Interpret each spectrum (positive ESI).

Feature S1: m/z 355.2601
Strong [> 50 %]: 145.0997 [C11H13+],309.2549 [C23H33+ (loss of CH2O2)] | Medium [15–50 %]: 149.1306 [C11H17+],147.1157 [C11H15+],355.2602 [precursor],159.1154 [C12H15+],107.0840 [C8H11+],199.1470 [C15H19+],161.1313 [C12H17+],201.1621 [C15H21+],119.0841 [C9H11+],135.1158 [C10H15+],133.0993 [C10H13+],109.0994 [C8H13+]
ID: The ion is C24H35O2+. Class: Steroids and steroid derivatives. May be an in-source fragment. Estimated probability 1.00. It comes off at 342 s.

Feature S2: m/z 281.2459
Strong [> 50 %]: 81.0696 [C6H9+],95.0848 [C7H11+] | Medium [15–50 %]: 109.1003 [C8H13+],107.0852 [C8H11+],79.0538 [C6H7+],123.1161 [C9H15+],71.0851 [C5H11+],133.0995 [C10H13+],105.0693 [C8H9+],91.0531 [C7H7+],119.0844 [C9H11+],147.1173 [C11H15+],121.1005 [C9H13+],97.1001 [C7H13+]
ID: The ion is C18H33O2+. Class: Fatty Acyls. Estimated probability 1.00. It comes off at 429 s.

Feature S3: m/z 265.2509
Strong [> 50 %]: 135.1153 [C10H15+],95.0846 [C7H11+],121.0999 [C9H13+],107.0844 [C8H11+],93.0692 [C7H9+] | Medium [15–50 %]: 149.1326 [C11H17+],109.0999 [C8H13+],81.0694 [C6H9+],97.1008 [C7H13+],247.2381 [C18H31+ (loss of H2O)],265.2502 [precursor],83.0848 [C6H11+],67.0541 [C5H7+],91.0547 [C7H7+]
ID: The ion is C18H33O+. Estimated probability 1.00. It comes off at 419 s.

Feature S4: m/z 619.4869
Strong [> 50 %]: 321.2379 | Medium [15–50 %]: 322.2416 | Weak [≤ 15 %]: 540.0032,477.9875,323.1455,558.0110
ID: The ion is C36H68NaO6+. Estimated probability 0.90. It comes off at 431 s.

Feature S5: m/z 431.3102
Strong [> 50 %]: 413.3021 [C27H41O3+ (loss of H2O)] | Medium [15–50 %]: 145.1001 [C11H13+],429.2304,355.2593 [C24H35O2+ (loss of C3H8O2)],159.1149 [C12H15+],173.1316 [C13H17+],373.2708 [C24H37O3+ (loss of C3H6O)],215.1786 [C16H23+],123.0781,95.0852 [C7H11+],109.1008 [C8H13+],227.1776 [C17H23+],105.0690 [C8H9+],213.1596
ID: The ion is C27H43O4+. Class: Steroids and steroid derivatives. Estimated probability 1.00. It comes off at 331 s.
Chance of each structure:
- 12% CC(CCCC(C)(O)C(=O)O)C1CCC2C3C(O)CC4CC(O)CCC4(C)C3CC(O)C12C as [M+H-2H2O]+
- 4% CC(=CCCC(C)C1CCC2C3C(O)CC4CC(O)CCC4(C)C3CC(O)C12C)C(=O)O as [M+H-H2O]+
- 3% CC(CCC(O)C(C)C(=O)O)C1CCC2C3C(O)CC4CC(O)CCC4(C)C3CC(O)C12C as [M+H-2H2O]+
- 81% not listed

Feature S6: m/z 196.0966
Strong [> 50 %]: 96.0442 [C5H6NO+] | Medium [15–50 %]: 148.0749 [C9H10NO+ (loss of CH4O2)],107.0486 [C7H7O+ (loss of C3H7NO2)],135.0446 [C8H7O2+ (loss of C2H7NO)] | Weak [≤ 15 %]: 94.0665,134.0603 [C8H8NO+ (loss of C2H6O2)],196.0958 [precursor],136.0467,152.0726,101.0576 [C5H9O2+ (loss of C5H5NO)],126.0551 [C6H8NO2+ (loss of C4H6O)],83.0494 [C5H7O+],133.0505,136.0744 [C8H10NO+ (loss of C2H4O2)]
ID: The ion is C10H14NO3+. Estimated probability 0.99. It comes off at 29 s.

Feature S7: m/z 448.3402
Strong [> 50 %]: 430.3304 [C27H44NO3+ (loss of H2O)] | Medium [15–50 %]: 431.3337 | Weak [≤ 15 %]: 128.0697 [C6H10NO2+],180.1019 [C10H14NO2+],432.3376,161.1318,273.2191
ID: The ion is C27H46NO4+. Class: Steroids and steroid derivatives. Estimated probability 1.00. It comes off at 273 s.

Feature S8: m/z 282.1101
Strong [> 50 %]: 196.0723 [C13H10NO+ (loss of C4H6O2)],236.1040 [C16H14NO+ (loss of CH2O2)] | Medium [15–50 %]: 168.0774,264.1004 [C17H14NO2+ (loss of H2O)] | Weak [≤ 15 %]: 197.0773,208.1056,180.0779 [C13H10N+],282.1079 [precursor],124.0855,237.1070,265.1536,208.0700,180.1133,138.0563
ID: The ion is C17H16NO3+. Estimated probability 0.96. It comes off at 198 s.

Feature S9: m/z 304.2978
Strong [> 50 %]: 91.0534 [C7H7+],212.2358 [C14H30N+ (loss of C7H8)],304.2975 [precursor] | Weak [≤ 15 %]: 213.2391,92.0565
ID: Benzododecinium, CCCCCCCCCCCC[N+](C)(C)Cc1ccccc1 or a close isomer (C21H38N, [M]+). Class: Benzene and substituted derivatives. Estimated probability 0.96. It comes off at 383 s.
Chance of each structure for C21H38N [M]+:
- 48% Benzododecinium, CCCCCCCCCCCC[N+](C)(C)Cc1ccccc1
- 52% not listed

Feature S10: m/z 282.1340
Strong [> 50 %]: 165.0548 [C9H9O3+] | Medium [15–50 %]: 101.0598 [C5H9O2+],183.1117,83.0590 | Weak [≤ 15 %]: 123.0440,137.0587,118.0860 [C5H12NO2+],166.0575,91.0534 [C7H7+],176.1080,165.0999,100.0767,123.0811,119.0497
ID: The ion is C14H20NO5+. Estimated probability 1.00. It comes off at 73 s.

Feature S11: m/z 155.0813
Strong [> 50 %]: 95.0601 [C5H7N2+ (loss of C2H4O2)],109.0761 [C6H9N2+ (loss of CH2O2)] | Medium [15–50 %]: 155.0830,110.0827 | Weak [≤ 15 %]: 137.0712,96.0656,83.0609 [C4H7N2+ (loss of C3H4O2)],68.0502 [C4H6N+ (loss of C3H5NO2)],136.0748,109.0529,135.0901,93.0190,123.0907,82.0523
ID: C7H11N2O2+; most likely C7H10N2O2 as [M+H]+. No structure assigned. Estimated probability 0.83. It comes off at 20 s.
Chance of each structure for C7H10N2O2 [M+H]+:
- 15% 3-(3-methylimidazol-4-yl)propanoic acid, Cn1cncc1CCC(=O)O
- 85% not listed

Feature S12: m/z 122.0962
Strong [> 50 %]: 122.0958 [precursor] | Medium [15–50 %]: 107.0721,106.0651 [C7H8N+ (loss of CH4)],79.0540 [C6H7+ (loss of C2H5N)] | Weak [≤ 15 %]: 120.0801,77.0387 [C6H5+ (loss of C2H7N)],107.0505,108.0766,108.0562,80.0560,105.0440,95.0476,81.0698 [C6H9+ (loss of C2H3N)],105.0697 [C8H9+ (loss of NH3)]
ID: C8H12N+; most likely C8H11N as [M+H]+. No structure assigned. Class: Pyridines and derivatives. Estimated probability 0.99. It comes off at 794 s.
Chance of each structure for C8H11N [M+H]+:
- 38% 2,4,6-Trimethylpyridine, Cc1cc(C)nc(C)c1
- 4% 2,3,6-trimethylpyridine, Cc1ccc(C)c(C)n1
- 58% not listed

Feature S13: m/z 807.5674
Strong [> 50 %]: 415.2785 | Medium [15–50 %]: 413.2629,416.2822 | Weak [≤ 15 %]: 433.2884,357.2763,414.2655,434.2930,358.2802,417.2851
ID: The ion is C48H80NaO8+. Class: Steroids and steroid derivatives. Estimated probability 1.00. It comes off at 356 s.

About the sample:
Sample origin: Homo sapiens
Mass spectrometer: maXis
Sample metadata: material: feces (swab extract); extract: 90% ethanol, resuspended in 50% methanol; method: C18 RP-UHPLC, positive ESI, Bruker maXis Impact HD
Project: feeding study
